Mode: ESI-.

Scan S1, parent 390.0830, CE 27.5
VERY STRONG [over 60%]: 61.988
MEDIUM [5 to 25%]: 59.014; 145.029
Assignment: The ion is best explained as C18H16NO9-.
Peak assignments: 145.029 C9H5O2-; 59.014 C2H3O2-

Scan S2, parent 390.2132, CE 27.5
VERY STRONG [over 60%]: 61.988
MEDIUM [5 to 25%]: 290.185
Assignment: Formula only (level 4): ion C18H32NO8-; adduct uncertain.

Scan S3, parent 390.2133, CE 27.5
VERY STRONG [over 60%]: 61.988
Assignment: Ion formula C18H32NO8-; adduct and structure open. (p = 0.94).

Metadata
Species named by the depositors: Canna indica
Instrument: Q Exactive
Study: Reference metabolome of Canna indica, several tissues, redundant spectra removed
